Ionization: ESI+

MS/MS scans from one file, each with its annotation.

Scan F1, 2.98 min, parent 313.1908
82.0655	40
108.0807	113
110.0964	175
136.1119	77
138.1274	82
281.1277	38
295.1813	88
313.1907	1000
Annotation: The ion is C19H25N2O2+. Confidence 1.00.
Fragment ions: m/z 313.1907 C19H25N2O2+ precursor; m/z 295.1813 C19H23N2O+ (H2O lost); m/z 138.1274 C9H16N+; m/z 136.1119 C9H14N+; m/z 110.0964 C7H12N+; m/z 108.0807 C7H10N+; m/z 82.0655 C5H8N+

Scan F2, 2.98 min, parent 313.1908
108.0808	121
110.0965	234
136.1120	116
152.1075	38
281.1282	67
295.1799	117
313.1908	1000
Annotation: The ion is C19H25N2O2+. Confidence 1.00.
Fragment ions: m/z 313.1908 C19H25N2O2+ precursor; m/z 295.1799 C19H23N2O+ (H2O lost); m/z 152.1075 C9H14NO+; m/z 136.1120 C9H14N+; m/z 110.0965 C7H12N+; m/z 108.0808 C7H10N+

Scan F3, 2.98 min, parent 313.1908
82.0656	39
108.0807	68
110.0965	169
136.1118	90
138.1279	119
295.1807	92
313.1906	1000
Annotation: The ion is C19H25N2O2+. Confidence 1.00.
Fragment ions: m/z 313.1906 C19H25N2O2+ precursor; m/z 295.1807 C19H23N2O+ (H2O lost); m/z 138.1279 C9H16N+; m/z 136.1118 C9H14N+; m/z 110.0965 C7H12N+; m/z 108.0807 C7H10N+; m/z 82.0656 C5H8N+

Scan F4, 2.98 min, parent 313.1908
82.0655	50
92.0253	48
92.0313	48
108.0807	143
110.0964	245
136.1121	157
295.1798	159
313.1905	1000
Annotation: The ion is C19H25N2O2+. Confidence 1.00.
Fragment ions: m/z 313.1905 C19H25N2O2+ precursor; m/z 295.1798 C19H23N2O+ (H2O lost); m/z 136.1121 C9H14N+; m/z 110.0964 C7H12N+; m/z 108.0807 C7H10N+; m/z 92.0253 C6H4O+•; m/z 82.0655 C5H8N+

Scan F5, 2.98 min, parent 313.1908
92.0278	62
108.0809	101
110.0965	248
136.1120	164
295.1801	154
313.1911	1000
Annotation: The ion is C19H25N2O2+. Confidence 1.00.
Fragment ions: m/z 313.1911 C19H25N2O2+ precursor; m/z 295.1801 C19H23N2O+ (H2O lost); m/z 136.1120 C9H14N+; m/z 110.0965 C7H12N+; m/z 108.0809 C7H10N+

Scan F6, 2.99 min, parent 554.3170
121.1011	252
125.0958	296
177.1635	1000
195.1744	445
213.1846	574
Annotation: Ion C25H48NO12+, likely [M+NH4]+ of C25H44O12; structure open. Confidence 0.93.
Ranked candidates for C25H44O12 [M+NH4]+: CC1=C(CCC(C)OC2OC(CO)C(O)C(O)C2O)C(C)(C)CC(OC2OC(CO)C(O)C(O)C2O)C1 (0.43); CC1=C(CCC(C)O)C(C)(C)CC(OC2OC(COC3OC(CO)C(O)C(O)C3O)C(O)C(O)C2O)C1 (0.03); not listed (0.54)
Fragment ions: m/z 213.1846 C13H25O2+; m/z 195.1744 C13H23O+; m/z 177.1635 C13H21+; m/z 125.0958 C8H13O+; m/z 121.1011 C9H13+

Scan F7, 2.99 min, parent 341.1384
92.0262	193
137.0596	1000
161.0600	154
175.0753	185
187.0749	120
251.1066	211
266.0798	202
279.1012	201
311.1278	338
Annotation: The ion is C20H21O5+. Confidence 1.00.
Fragment ions: m/z 311.1278 C19H19O4+ (CH2O lost); m/z 279.1012 C18H15O3+ (C2H6O2 lost); m/z 251.1066 C17H15O2+ (C3H6O3 lost); m/z 187.0749 C12H11O2+; m/z 175.0753 C11H11O2+; m/z 161.0600 C10H9O2+; m/z 137.0596 C8H9O2+; m/z 92.0262 C6H4O+•

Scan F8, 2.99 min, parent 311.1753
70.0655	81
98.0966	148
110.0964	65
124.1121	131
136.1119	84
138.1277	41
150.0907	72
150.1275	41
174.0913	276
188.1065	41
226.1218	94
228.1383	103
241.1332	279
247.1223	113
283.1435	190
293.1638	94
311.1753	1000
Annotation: The ion is C19H23N2O2+. Confidence 0.99.
Fragment ions: m/z 311.1753 C19H23N2O2+ precursor; m/z 283.1435 C17H19N2O2+ (C2H4 lost); m/z 247.1223 C17H15N2+ (C2H8O2 lost); m/z 241.1332 C15H17N2O+ (C4H6O lost); m/z 228.1383 C15H18NO+ (C4H5NO lost); m/z 226.1218 C15H16NO+ (C4H7NO lost); m/z 188.1065 C12H14NO+; m/z 174.0913 C11H12NO+; m/z 150.1275 C10H16N+; m/z 150.0907 C9H12NO+; m/z 138.1277 C9H16N+; m/z 136.1119 C9H14N+; m/z 124.1121 C8H14N+; m/z 110.0964 C7H12N+; m/z 98.0966 C6H12N+; m/z 70.0655 C4H8N+

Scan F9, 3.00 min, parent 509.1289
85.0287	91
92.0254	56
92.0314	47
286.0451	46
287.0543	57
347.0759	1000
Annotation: Ion C23H25O13+, likely [M+H]+ of C23H24O13; structure open. Confidence 0.94.
Fragment ions: m/z 347.0759 C17H15O8+; m/z 287.0543 C15H11O6+; m/z 85.0287 C4H5O2+

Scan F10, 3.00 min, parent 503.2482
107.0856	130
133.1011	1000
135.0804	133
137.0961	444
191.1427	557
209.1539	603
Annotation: The ion is C24H39O11+. Likely class: Fatty Acyls. Confidence 1.00.
Fragment ions: m/z 209.1539 C13H21O2+; m/z 191.1427 C13H19O+; m/z 137.0961 C9H13O+; m/z 135.0804 C9H11O+; m/z 133.1011 C10H13+; m/z 107.0856 C8H11+

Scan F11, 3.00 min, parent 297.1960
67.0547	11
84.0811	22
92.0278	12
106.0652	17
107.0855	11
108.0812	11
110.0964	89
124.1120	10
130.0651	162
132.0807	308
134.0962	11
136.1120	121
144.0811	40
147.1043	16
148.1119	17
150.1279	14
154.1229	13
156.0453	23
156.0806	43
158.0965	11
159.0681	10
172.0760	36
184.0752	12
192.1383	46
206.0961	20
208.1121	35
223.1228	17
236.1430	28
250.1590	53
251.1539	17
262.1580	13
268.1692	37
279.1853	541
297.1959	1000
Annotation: The ion is C19H25N2O+. Confidence 1.00.
Fragment ions: m/z 297.1959 C19H25N2O+ precursor; m/z 279.1853 C19H23N2+ (H2O lost); m/z 268.1692 C18H22NO+ (CH3N lost); m/z 250.1590 C18H20N+ (CH5NO lost); m/z 236.1430 C17H18N+ (C2H7NO lost); m/z 208.1121 C15H14N+ (C4H11NO lost); m/z 192.1383 C12H18NO+; m/z 172.0760 C11H10NO+; m/z 156.0806 C11H10N+; m/z 156.0453 C10H6NO+; m/z 144.0811 C10H10N+; m/z 136.1120 C9H14N+; m/z 132.0807 C9H10N+; m/z 130.0651 C9H8N+; m/z 110.0964 C7H12N+; m/z 84.0811 C5H10N+

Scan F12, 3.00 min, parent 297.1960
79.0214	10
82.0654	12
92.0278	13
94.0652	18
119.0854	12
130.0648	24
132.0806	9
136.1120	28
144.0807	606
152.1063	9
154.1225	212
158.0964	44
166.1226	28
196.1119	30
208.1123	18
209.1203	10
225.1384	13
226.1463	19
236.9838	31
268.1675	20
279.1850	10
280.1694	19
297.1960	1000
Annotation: The ion is C19H25N2O+. Confidence 1.00.
Fragment ions: m/z 297.1960 C19H25N2O+ precursor; m/z 196.1119 C14H14N+; m/z 166.1226 C10H16NO+; m/z 158.0964 C11H12N+; m/z 154.1225 C9H16NO+; m/z 144.0807 C10H10N+; m/z 136.1120 C9H14N+

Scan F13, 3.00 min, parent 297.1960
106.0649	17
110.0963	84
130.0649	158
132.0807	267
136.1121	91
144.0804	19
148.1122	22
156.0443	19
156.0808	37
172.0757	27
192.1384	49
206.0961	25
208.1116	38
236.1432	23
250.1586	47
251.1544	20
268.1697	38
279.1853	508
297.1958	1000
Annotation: The ion is C19H25N2O+. Confidence 1.00.
Fragment ions: m/z 297.1958 C19H25N2O+ precursor; m/z 279.1853 C19H23N2+ (H2O lost); m/z 268.1697 C18H22NO+ (CH3N lost); m/z 250.1586 C18H20N+ (CH5NO lost); m/z 236.1432 C17H18N+ (C2H7NO lost); m/z 208.1116 C15H14N+ (C4H11NO lost); m/z 192.1384 C12H18NO+; m/z 172.0757 C11H10NO+; m/z 156.0808 C11H10N+; m/z 148.1122 C10H14N+; m/z 136.1121 C9H14N+; m/z 132.0807 C9H10N+; m/z 130.0649 C9H8N+; m/z 110.0963 C7H12N+

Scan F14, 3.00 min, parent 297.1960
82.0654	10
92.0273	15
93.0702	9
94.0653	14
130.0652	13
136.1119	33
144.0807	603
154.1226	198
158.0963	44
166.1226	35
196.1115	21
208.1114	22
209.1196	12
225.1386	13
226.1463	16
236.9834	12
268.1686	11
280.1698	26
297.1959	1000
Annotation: The ion is C19H25N2O+. Confidence 1.00.
Fragment ions: m/z 297.1959 C19H25N2O+ precursor; m/z 280.1698 C19H22NO+ (NH3 lost); m/z 166.1226 C10H16NO+; m/z 158.0963 C11H12N+; m/z 154.1226 C9H16NO+; m/z 144.0807 C10H10N+; m/z 136.1119 C9H14N+

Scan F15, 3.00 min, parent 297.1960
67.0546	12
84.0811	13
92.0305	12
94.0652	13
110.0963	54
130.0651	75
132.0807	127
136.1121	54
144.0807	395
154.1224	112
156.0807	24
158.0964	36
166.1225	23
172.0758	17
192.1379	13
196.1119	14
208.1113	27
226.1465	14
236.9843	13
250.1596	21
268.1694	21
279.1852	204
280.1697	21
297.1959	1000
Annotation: The ion is C19H25N2O+. Confidence 1.00.
Fragment ions: m/z 297.1959 C19H25N2O+ precursor; m/z 280.1697 C19H22NO+ (NH3 lost); m/z 279.1852 C19H23N2+ (H2O lost); m/z 268.1694 C18H22NO+ (CH3N lost); m/z 250.1596 C18H20N+ (CH5NO lost); m/z 208.1113 C15H14N+ (C4H11NO lost); m/z 172.0758 C11H10NO+; m/z 166.1225 C10H16NO+; m/z 158.0964 C11H12N+; m/z 156.0807 C11H10N+; m/z 154.1224 C9H16NO+; m/z 144.0807 C10H10N+; m/z 136.1121 C9H14N+; m/z 132.0807 C9H10N+; m/z 130.0651 C9H8N+; m/z 110.0963 C7H12N+

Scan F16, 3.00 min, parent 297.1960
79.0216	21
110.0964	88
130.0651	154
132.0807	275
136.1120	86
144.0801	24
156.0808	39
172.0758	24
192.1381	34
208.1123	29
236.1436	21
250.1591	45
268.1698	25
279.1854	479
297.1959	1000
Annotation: The ion is C19H25N2O+. Confidence 1.00.
Fragment ions: m/z 297.1959 C19H25N2O+ precursor; m/z 279.1854 C19H23N2+ (H2O lost); m/z 268.1698 C18H22NO+ (CH3N lost); m/z 250.1591 C18H20N+ (CH5NO lost); m/z 236.1436 C17H18N+ (C2H7NO lost); m/z 208.1123 C15H14N+ (C4H11NO lost); m/z 192.1381 C12H18NO+; m/z 172.0758 C11H10NO+; m/z 156.0808 C11H10N+; m/z 144.0801 C10H10N+; m/z 136.1120 C9H14N+; m/z 132.0807 C9H10N+; m/z 130.0651 C9H8N+; m/z 110.0964 C7H12N+

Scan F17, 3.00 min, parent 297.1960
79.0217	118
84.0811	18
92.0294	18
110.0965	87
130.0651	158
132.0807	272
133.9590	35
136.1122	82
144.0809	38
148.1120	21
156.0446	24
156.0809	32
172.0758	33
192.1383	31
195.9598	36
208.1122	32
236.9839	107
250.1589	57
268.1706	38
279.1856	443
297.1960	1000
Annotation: The ion is C19H25N2O+. Confidence 1.00.
Fragment ions: m/z 297.1960 C19H25N2O+ precursor; m/z 279.1856 C19H23N2+ (H2O lost); m/z 268.1706 C18H22NO+ (CH3N lost); m/z 250.1589 C18H20N+ (CH5NO lost); m/z 208.1122 C15H14N+ (C4H11NO lost); m/z 192.1383 C12H18NO+; m/z 172.0758 C11H10NO+; m/z 156.0809 C11H10N+; m/z 156.0446 C10H6NO+; m/z 148.1120 C10H14N+; m/z 144.0809 C10H10N+; m/z 136.1122 C9H14N+; m/z 132.0807 C9H10N+; m/z 130.0651 C9H8N+; m/z 110.0965 C7H12N+; m/z 84.0811 C5H10N+

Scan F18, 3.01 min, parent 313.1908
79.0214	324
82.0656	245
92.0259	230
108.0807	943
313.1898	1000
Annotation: The ion is C19H25N2O2+. Confidence 0.97.
Fragment ions: m/z 313.1898 C19H25N2O2+ precursor; m/z 108.0807 C7H10N+; m/z 92.0259 C6H4O+•; m/z 82.0656 C5H8N+
